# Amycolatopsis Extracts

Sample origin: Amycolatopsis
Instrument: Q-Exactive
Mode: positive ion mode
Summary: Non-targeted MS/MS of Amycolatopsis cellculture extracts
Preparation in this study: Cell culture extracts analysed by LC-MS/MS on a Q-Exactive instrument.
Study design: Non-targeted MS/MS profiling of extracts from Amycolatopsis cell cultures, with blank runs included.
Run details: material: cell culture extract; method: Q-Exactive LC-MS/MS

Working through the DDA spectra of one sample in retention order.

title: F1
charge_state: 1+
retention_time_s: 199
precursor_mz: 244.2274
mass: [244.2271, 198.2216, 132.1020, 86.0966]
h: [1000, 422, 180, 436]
Likely formula C14H29NO2 ([M+H]+, ion C14H30NO2+). Class: Carboxylic acids and derivatives.
Candidates for C14H29NO2 [M+H]+, with the chance of each: 0.16 4-methyl-2-(octan-2-ylamino)pentanoic acid, CCCCCCC(C)NC(CC(C)C)C(=O)O; 0.06 2-(octylamino)hexanoic acid, CCCCCCCCNC(CCCC)C(=O)O; 0.04 CCCCCC(CC)NC(CC(C)C)C(=O)O; 0.74 none of these
Fragment ions: 86.0966 C5H12N+; 132.1020 C6H14NO2+; 198.2216 C13H28N+ (CH2O2 lost); 244.2271 C14H30NO2+ (precursor)

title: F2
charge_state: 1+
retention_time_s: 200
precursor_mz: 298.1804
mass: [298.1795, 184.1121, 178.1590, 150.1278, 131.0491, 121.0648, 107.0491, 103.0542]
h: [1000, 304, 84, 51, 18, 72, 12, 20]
Likely formula C19H23NO2 ([M+H]+, ion C19H24NO2+).
Fragment ions: 103.0542 C8H7+; 107.0491 C7H7O+; 121.0648 C8H9O+; 131.0491 C9H7O+; 150.1278 C10H16N+; 178.1590 C12H20N+; 184.1121 C13H14N+; 298.1795 C19H24NO2+ (precursor)

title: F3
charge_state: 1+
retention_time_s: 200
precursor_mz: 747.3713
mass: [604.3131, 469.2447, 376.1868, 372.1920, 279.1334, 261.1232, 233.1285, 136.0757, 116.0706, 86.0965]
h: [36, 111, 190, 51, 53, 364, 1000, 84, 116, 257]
Likely formula C39H50N6O9 ([M+H]+, ion C39H51N6O9+). Class: Polypeptides.
Candidates for C39H50N6O9 [M+H]+, with the chance of each: 0.18 CC(C)CC(NC(=O)C(Cc1ccccc1)NC(=O)C1CCC(=O)N1)C(=O)N1CCCC1C(=O)NC(Cc1ccc(O)cc1)C(=O)N1CCCC1C(=O)O (in silico); 0.82 none of these
Fragment ions: 86.0965 C5H12N+; 116.0706 C5H10NO2+; 136.0757 C8H10NO+; 233.1285 C13H17N2O2+; 261.1232 C14H17N2O3+; 279.1334 C14H19N2O4+; 372.1920 C20H26N3O4+; 376.1868 C19H26N3O5+

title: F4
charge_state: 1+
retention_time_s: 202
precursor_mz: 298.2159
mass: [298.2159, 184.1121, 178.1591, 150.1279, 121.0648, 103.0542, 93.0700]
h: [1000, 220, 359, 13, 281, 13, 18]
Likely formula C20H27NO ([M+H]+, ion C20H28NO+).
Candidates for C20H27NO [M+H]+, with the chance of each: 0.48 4-[2-(6-phenylhexylamino)ethyl]phenol, Oc1ccc(CCNCCCCCCc2ccccc2)cc1; 0.52 none of these
Fragment ions: 93.0700 C7H9+; 121.0648 C8H9O+; 178.1591 C12H20N+; 184.1121 C13H14N+; 298.2159 C20H28NO+ (precursor)

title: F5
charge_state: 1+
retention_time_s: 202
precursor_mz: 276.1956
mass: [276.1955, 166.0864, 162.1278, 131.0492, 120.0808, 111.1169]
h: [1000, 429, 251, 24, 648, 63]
Likely formula C17H25NO2 ([M+H]+, ion C17H26NO2+). Class: Carboxylic acids and derivatives.
Candidates for C17H25NO2 [M+H]+, with the chance of each: 0.15 2-(cyclooctylamino)-3-phenylpropanoic acid, O=C(O)C(Cc1ccccc1)NC1CCCCCCC1; 0.06 CC1CC(C)(C)CC1NC(Cc1ccccc1)C(=O)O; 0.04 2-(6-methylhept-5-en-2-ylamino)-3-phenylpropanoic acid, CC(C)=CCCC(C)NC(Cc1ccccc1)C(=O)O; 0.75 none of these
Fragment ions: 111.1169 C8H15+; 120.0808 C8H10N+; 162.1278 C11H16N+; 166.0864 C9H12NO2+; 276.1955 C17H26NO2+ (precursor)

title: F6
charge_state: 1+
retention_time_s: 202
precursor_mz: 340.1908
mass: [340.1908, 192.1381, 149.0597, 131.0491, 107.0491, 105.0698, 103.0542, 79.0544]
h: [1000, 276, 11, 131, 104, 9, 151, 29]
Ion formula C21H26NO3+; adduct and structure open.
Fragment ions: 79.0544 C6H7+; 103.0542 C8H7+; 107.0491 C7H7O+; 131.0491 C9H7O+; 149.0597 C9H9O2+; 192.1381 C12H18NO+; 340.1908 C21H26NO3+ (precursor)

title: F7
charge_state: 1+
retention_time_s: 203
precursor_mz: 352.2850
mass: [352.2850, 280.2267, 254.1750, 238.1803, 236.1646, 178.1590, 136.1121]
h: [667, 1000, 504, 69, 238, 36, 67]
Ion formula C21H38NO3+; adduct and structure open. Class: Carboxylic acids and derivatives.
Fragment ions: 136.1121 C9H14N+; 236.1646 C14H22NO2+; 238.1803 C14H24NO2+; 254.1750 C14H24NO3+ (C7H14 lost); 280.2267 C17H30NO2+ (C4H8O lost); 352.2850 C21H38NO3+ (precursor)

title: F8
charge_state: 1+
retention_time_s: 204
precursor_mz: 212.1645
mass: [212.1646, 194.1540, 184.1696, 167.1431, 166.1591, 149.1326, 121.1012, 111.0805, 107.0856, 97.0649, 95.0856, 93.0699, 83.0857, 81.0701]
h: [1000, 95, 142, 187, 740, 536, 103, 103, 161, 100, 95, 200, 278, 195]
Ion formula C12H22NO2+; adduct and structure open.
Fragment ions: 81.0701 C6H9+; 83.0857 C6H11+; 93.0699 C7H9+; 95.0856 C7H11+; 97.0649 C6H9O+; 107.0856 C8H11+; 111.0805 C7H11O+; 121.1012 C9H13+ (C3H9NO2 lost); 149.1326 C11H17+ (CH5NO2 lost); 166.1591 C11H20N+ (CH2O2 lost); 167.1431 C11H19O+ (CH3NO lost); 184.1696 C11H22NO+ (CO lost); 194.1540 C12H20NO+ (H2O lost); 212.1646 C12H22NO2+ (precursor)

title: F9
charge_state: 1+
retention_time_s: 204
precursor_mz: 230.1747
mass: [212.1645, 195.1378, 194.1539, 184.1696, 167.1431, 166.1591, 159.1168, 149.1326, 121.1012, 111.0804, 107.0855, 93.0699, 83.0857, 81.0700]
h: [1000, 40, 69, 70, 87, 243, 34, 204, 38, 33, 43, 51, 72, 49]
Likely formula C12H23NO3 ([M+H]+, ion C12H24NO3+). Class: Fatty Acyls.
Candidates for C12H23NO3 [M+H]+, with the chance of each: 0.21 12-amino-12-oxododecanoic acid, NC(=O)CCCCCCCCCCC(=O)O (in silico); 0.79 none of these
Fragment ions: 81.0700 C6H9+; 83.0857 C6H11+; 93.0699 C7H9+; 107.0855 C8H11+; 149.1326 C11H17+ (CH7NO3 lost); 166.1591 C11H20N+ (CH2O2 + H2O lost); 167.1431 C11H19O+ (CH5NO2 lost); 184.1696 C11H22NO+ (CH2O2 lost); 194.1539 C12H20NO+ (2 H2O lost); 212.1645 C12H22NO2+ (H2O lost)

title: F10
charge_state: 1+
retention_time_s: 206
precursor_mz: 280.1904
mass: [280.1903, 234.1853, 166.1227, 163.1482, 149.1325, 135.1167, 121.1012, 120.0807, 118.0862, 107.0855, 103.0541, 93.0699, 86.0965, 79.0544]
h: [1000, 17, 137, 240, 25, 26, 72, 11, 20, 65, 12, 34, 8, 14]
Likely formula C16H25NO3 ([M+H]+, ion C16H26NO3+).
Fragment ions: 79.0544 C6H7+; 93.0699 C7H9+; 103.0541 C8H7+; 107.0855 C8H11+; 118.0862 C5H12NO2+; 120.0807 C8H10N+; 121.1012 C9H13+; 135.1167 C10H15+; 149.1325 C11H17+; 163.1482 C12H19+; 166.1227 C10H16NO+; 234.1853 C15H24NO+ (CH2O2 lost); 280.1903 C16H26NO3+ (precursor)

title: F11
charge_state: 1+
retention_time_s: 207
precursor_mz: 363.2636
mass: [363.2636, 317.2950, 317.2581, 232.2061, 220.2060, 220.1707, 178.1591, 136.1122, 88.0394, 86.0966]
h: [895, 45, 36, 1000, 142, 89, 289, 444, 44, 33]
Tentative composition C21H35N2O3+. Class: Carboxylic acids and derivatives.
Fragment ions: 88.0394 C3H6NO2+; 136.1122 C9H14N+; 178.1591 C12H20N+; 220.1707 C14H22NO+; 220.2060 C15H26N+; 232.2061 C16H26N+; 363.2636 C21H35N2O3+ (precursor)

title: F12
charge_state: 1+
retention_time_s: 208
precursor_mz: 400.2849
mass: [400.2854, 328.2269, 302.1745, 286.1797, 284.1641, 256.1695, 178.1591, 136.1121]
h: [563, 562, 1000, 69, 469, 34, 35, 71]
Ion formula C25H38NO3+; adduct and structure open. Class: Carboxylic acids and derivatives.
Fragment ions: 136.1121 C9H14N+; 284.1641 C18H22NO2+; 286.1797 C18H24NO2+; 302.1745 C18H24NO3+ (C7H14 lost); 328.2269 C21H30NO2+ (C4H8O lost); 400.2854 C25H38NO3+ (precursor)

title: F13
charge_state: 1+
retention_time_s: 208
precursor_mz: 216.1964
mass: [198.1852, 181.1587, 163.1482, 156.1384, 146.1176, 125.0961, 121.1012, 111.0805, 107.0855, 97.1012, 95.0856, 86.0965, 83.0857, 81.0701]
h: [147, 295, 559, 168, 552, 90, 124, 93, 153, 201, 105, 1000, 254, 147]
Ion formula C12H26NO2+; adduct and structure open.
Fragment ions: 81.0701 C6H9+; 83.0857 C6H11+; 86.0965 C5H12N+; 95.0856 C7H11+; 97.1012 C7H13+; 107.0855 C8H11+; 111.0805 C7H11O+; 121.1012 C9H13+ (C3H13NO2 lost); 146.1176 C7H16NO2+ (C5H10 lost); 156.1384 C9H18NO+ (C3H8O lost); 163.1482 C12H19+ (2 H2O + NH3 lost); 181.1587 C12H21O+ (H2O + NH3 lost); 198.1852 C12H24NO+ (H2O lost)

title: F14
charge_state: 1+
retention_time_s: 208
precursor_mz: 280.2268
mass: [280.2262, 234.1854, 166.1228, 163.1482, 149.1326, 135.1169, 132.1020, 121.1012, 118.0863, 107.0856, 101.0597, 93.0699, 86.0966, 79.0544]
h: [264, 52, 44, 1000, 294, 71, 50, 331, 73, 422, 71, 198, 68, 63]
Ion formula C17H30NO2+; adduct and structure open.
Fragment ions: 79.0544 C6H7+; 86.0966 C5H12N+; 93.0699 C7H9+; 101.0597 C5H9O2+; 107.0856 C8H11+; 118.0863 C5H12NO2+; 121.1012 C9H13+; 132.1020 C6H14NO2+; 135.1169 C10H15+; 149.1326 C11H17+; 163.1482 C12H19+; 166.1228 C10H16NO+; 234.1854 C15H24NO+ (C2H6O lost); 280.2262 C17H30NO2+ (precursor)

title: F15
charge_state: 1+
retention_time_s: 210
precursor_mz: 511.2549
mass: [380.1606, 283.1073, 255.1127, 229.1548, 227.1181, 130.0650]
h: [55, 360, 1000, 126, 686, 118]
Likely formula C27H34N4O6 ([M+H]+, ion C27H35N4O6+).
Fragment ions: 130.0650 C9H8N+; 227.1181 C14H15N2O+; 229.1548 C11H21N2O3+; 255.1127 C15H15N2O2+; 283.1073 C16H15N2O3+; 380.1606 C21H22N3O4+

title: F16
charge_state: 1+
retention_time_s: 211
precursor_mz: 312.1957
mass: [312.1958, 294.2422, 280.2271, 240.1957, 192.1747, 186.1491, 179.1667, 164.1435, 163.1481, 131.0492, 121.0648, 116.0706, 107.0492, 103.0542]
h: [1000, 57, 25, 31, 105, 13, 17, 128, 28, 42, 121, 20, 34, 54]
Ion formula C20H26NO2+; adduct and structure open.
Fragment ions: 103.0542 C8H7+; 107.0492 C7H7O+; 116.0706 C5H10NO2+; 121.0648 C8H9O+; 131.0492 C9H7O+; 163.1481 C12H19+; 164.1435 C11H18N+; 186.1491 C10H20NO2+; 192.1747 C13H22N+; 312.1958 C20H26NO2+ (precursor)

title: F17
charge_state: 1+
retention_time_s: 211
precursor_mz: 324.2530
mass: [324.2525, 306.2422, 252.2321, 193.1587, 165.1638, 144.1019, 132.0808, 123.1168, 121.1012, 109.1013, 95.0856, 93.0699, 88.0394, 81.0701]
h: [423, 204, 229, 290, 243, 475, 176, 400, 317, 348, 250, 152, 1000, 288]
Likely formula C19H33NO3 ([M+H]+, ion C19H34NO3+).
Fragment ions: 81.0701 C6H9+; 88.0394 C3H6NO2+; 93.0699 C7H9+; 95.0856 C7H11+; 109.1013 C8H13+; 121.1012 C9H13+; 123.1168 C9H15+; 132.0808 C9H10N+; 144.1019 C7H14NO2+; 165.1638 C12H21+; 193.1587 C13H21O+; 252.2321 C16H30NO+ (C3H4O2 lost); 306.2422 C19H32NO2+ (H2O lost); 324.2525 C19H34NO3+ (precursor)

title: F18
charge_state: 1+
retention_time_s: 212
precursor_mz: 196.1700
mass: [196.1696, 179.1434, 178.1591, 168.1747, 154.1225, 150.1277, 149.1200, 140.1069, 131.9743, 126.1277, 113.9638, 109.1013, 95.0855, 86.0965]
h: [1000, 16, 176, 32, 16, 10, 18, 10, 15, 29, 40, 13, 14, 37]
Ion formula C12H22NO+; adduct and structure open.
Fragment ions: 86.0965 C5H12N+; 95.0855 C7H11+; 109.1013 C8H13+ (C4H9NO lost); 126.1277 C8H16N+ (C4H6O lost); 140.1069 C8H14NO+ (C4H8 lost); 149.1200 C10H15N+•; 150.1277 C10H16N+ (C2H6O lost); 154.1225 C9H16NO+ (C3H6 lost); 168.1747 C11H22N+ (CO lost); 178.1591 C12H20N+ (H2O lost); 179.1434 C12H19O+ (NH3 lost); 196.1696 C12H22NO+ (precursor)

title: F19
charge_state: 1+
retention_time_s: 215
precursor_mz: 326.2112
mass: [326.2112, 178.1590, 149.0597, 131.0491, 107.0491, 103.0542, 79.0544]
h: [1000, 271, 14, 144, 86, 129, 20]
Ion formula C21H28NO2+; adduct and structure open. Class: Phenylpropanoic acids.
Fragment ions: 79.0544 C6H7+; 103.0542 C8H7+; 107.0491 C7H7O+; 131.0491 C9H7O+; 149.0597 C9H9O2+; 178.1590 C12H20N+; 326.2112 C21H28NO2+ (precursor)

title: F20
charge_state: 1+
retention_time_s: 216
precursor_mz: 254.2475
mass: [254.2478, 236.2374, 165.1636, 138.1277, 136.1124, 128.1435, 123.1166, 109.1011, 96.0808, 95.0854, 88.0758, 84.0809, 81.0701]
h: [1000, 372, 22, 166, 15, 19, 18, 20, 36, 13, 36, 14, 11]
Ion formula C16H32NO+; adduct and structure open.
Fragment ions: 88.0758 C4H10NO+; 96.0808 C6H10N+; 109.1011 C8H13+; 123.1166 C9H15+; 128.1435 C8H18N+; 138.1277 C9H16N+; 165.1636 C12H21+ (C4H11NO lost); 236.2374 C16H30N+ (H2O lost); 254.2478 C16H32NO+ (precursor)
